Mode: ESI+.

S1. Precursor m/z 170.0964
  (170.0963,100) [precursor]
  (93.0578,13) [C6H7N+•]
  (92.0499,13) [C6H6N+ loss of C6H6]
  (114.1281,3)
  (132.9805,1)
  (105.8627,1)
  (82.9399,1)
-> Ion formula C12H12N+; adduct and structure open. Likely class: Benzene and substituted derivatives. Estimated probability 1.00. tR 6.5 min.

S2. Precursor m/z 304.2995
  (304.2997,100) [precursor]
  (80.0500,37) [C5H6N+]
  (57.0705,6) [C4H9+]
  (91.0547,3) [C7H7+]
  (285.7333,2)
  (220.1385,2)
-> Ion formula C21H38N+; adduct and structure open. Likely class: Pyridines and derivatives. Estimated probability 1.00. tR 6.5 min.

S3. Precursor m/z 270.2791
  (270.2796,100) [precursor]
  (57.0705,24) [C4H9+]
  (69.0705,20) [C5H9+]
  (84.0810,20) [C5H10N+ loss of C12H26O]
  (70.0658,17) [C4H8N+]
  (55.0549,13) [C4H7+]
  (71.0860,11) [C5H11+ loss of C12H25NO]
  (221.0649,11)
  (83.0859,11) [C6H11+ loss of C11H25NO]
  (85.1015,8) [C6H13+ loss of C11H23NO]
  (135.0028,7)
  (97.1014,7) [C7H13+ loss of C10H23NO]
  (252.2695,6) [C17H34N+ loss of H2O]
  (98.0966,4) [C6H12N+ loss of C11H24O]
  (60.0448,4) [C2H6NO+]
  (95.0857,3) [C7H11+ loss of C10H25NO]
  (116.0293,3)
  (207.0952,3)
-> Ion formula C17H36NO+; adduct and structure open. Estimated probability 1.00. tR 6.6 min.

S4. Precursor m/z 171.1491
  (89.0714,100) [C3H9N2O+ loss of C6H10]
  (72.0449,96) [C3H6NO+ loss of C6H13N]
  (171.1491,85) [precursor]
  (100.1125,39) [C6H14N+ loss of C3H5NO]
  (83.0860,31) [C6H11+ loss of C3H8N2O]
  (55.0549,8) [C4H7+ loss of C5H12N2O]
-> Likely formula C9H18N2O ([M+H]+, ion C9H19N2O+). Estimated probability 0.94. tR 6.6 min.
Candidates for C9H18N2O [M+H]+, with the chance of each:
  3-Cyclohexyl-1,1-dimethylurea, CN(C)C(=O)NC1CCCCC1, p=30%
  3-(cyclohexylamino)propanamide, NC(=O)CCNC1CCCCC1, p=3%
  something else, p=67%

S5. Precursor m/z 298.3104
  (298.3094,100) [precursor]
  (74.0970,26) [C4H12N+]
  (220.1468,19)
  (57.0705,10) [C4H9+]
  (196.1275,4)
  (102.0915,4) [C5H12NO+ loss of C14H28]
-> Ion formula C19H40NO+; adduct and structure open. Estimated probability 1.00. tR 6.6 min.

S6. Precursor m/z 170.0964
  (170.0962,100) [precursor]
  (92.0498,13) [C6H6N+ loss of C6H6]
  (93.0577,12) [C6H7N+•]
  (114.1276,5)
  (152.1836,2)
  (108.0348,2)
-> Ion formula C12H12N+; adduct and structure open. Likely class: Benzene and substituted derivatives. Estimated probability 1.00. tR 6.6 min.

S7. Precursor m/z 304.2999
  (304.2995,100) [precursor]
  (80.0499,44) [C5H6N+]
  (57.0705,7) [C4H9+]
  (71.0860,4) [C5H11+]
  (84.9852,2)
  (89.9137,2)
-> Cetylpyridinium, CCCCCCCCCCCCCCCC[n+]1ccccc1 or a close isomer (C21H38N, [M]+). Likely class: Pyridines and derivatives. Estimated probability 0.98. tR 6.6 min.
Candidates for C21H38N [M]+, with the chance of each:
  Cetylpyridinium, CCCCCCCCCCCCCCCC[n+]1ccccc1, p=98%
  something else, p=2%

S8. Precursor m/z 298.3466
  (298.3461,100) [precursor]
  (74.0971,15) [C4H12N+]
  (57.0704,3) [C4H9+]
-> Ion formula C20H44N+; adduct and structure open. Likely class: Organonitrogen compounds. Estimated probability 1.00. tR 6.7 min.

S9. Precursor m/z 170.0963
  (170.0963,100) [precursor]
  (92.0499,14) [C6H6N+ loss of C6H6]
  (93.0576,13) [C6H7N+•]
  (114.1277,5)
  (124.0115,2)
  (105.8470,2)
  (70.9622,1)
-> Ion formula C12H12N+; adduct and structure open. Likely class: Benzene and substituted derivatives. Estimated probability 1.00. tR 6.7 min.

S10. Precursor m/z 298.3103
  (298.3100,100) [precursor]
  (57.0706,28) [C4H9+]
  (71.0861,16) [C5H11+]
  (85.1017,9) [C6H13+]
  (74.0968,5) [C4H12N+]
  (69.0705,2) [C5H9+]
  (88.0758,2) [C4H10NO+]
  (102.8486,1)
-> Likely formula C19H39NO ([M+H]+, ion C19H40NO+). Estimated probability 0.98. tR 6.8 min.

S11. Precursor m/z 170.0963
  (170.0963,100) [precursor]
  (92.0499,12) [C6H6N+ loss of C6H6]
  (93.0575,12) [C6H7N+•]
  (114.1277,5)
  (108.8433,2)
  (53.9048,1)
-> Ion formula C12H12N+; adduct and structure open. Likely class: Benzene and substituted derivatives. Estimated probability 1.00. tR 6.9 min.

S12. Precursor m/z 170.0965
  (170.0963,100) [precursor]
  (92.0498,14) [C6H6N+ loss of C6H6]
  (93.0577,13) [C6H7N+•]
  (114.1275,5)
  (111.0815,2)
  (57.0703,2)
-> Ion formula C12H12N+; adduct and structure open. Likely class: Benzene and substituted derivatives. Estimated probability 1.00. tR 7.0 min.

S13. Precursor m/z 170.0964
  (170.0964,100) [precursor]
  (92.0499,16) [C6H6N+ loss of C6H6]
  (93.0579,14) [C6H7N+•]
  (114.1278,5)
  (57.9260,2)
-> Ion formula C12H12N+; adduct and structure open. Likely class: Benzene and substituted derivatives. Estimated probability 1.00. tR 7.0 min.

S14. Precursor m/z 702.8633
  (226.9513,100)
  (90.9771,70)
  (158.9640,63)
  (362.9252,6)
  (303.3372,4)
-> Not annotated. tR 7.1 min.

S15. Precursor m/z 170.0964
  (170.0964,100) [precursor]
  (92.0499,14) [C6H6N+ loss of C6H6]
  (93.0579,12) [C6H7N+•]
  (114.1282,4)
  (161.8183,2)
-> Ion formula C12H12N+; adduct and structure open. Likely class: Benzene and substituted derivatives. Estimated probability 1.00. tR 7.1 min.

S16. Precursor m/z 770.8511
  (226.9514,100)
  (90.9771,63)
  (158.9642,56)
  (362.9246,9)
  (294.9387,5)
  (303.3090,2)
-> Unassigned. tR 7.2 min.

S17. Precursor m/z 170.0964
  (170.0963,100) [precursor]
  (92.0499,15) [C6H6N+ loss of C6H6]
  (93.0577,12) [C6H7N+•]
  (114.1282,4)
-> Ion formula C12H12N+; adduct and structure open. Likely class: Benzene and substituted derivatives. Estimated probability 1.00. tR 7.2 min.

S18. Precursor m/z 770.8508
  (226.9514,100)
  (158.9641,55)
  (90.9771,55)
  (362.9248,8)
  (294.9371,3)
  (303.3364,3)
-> No annotation. tR 7.3 min.

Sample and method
Species: Escherichia coli
Instrument: Q Exactive HF
Study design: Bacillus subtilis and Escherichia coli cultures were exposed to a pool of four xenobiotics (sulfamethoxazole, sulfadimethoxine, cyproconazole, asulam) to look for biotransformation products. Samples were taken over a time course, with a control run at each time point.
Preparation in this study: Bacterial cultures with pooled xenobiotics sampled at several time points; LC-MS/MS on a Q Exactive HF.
This injection: time: time point 4; method: Q Exactive HF
Project: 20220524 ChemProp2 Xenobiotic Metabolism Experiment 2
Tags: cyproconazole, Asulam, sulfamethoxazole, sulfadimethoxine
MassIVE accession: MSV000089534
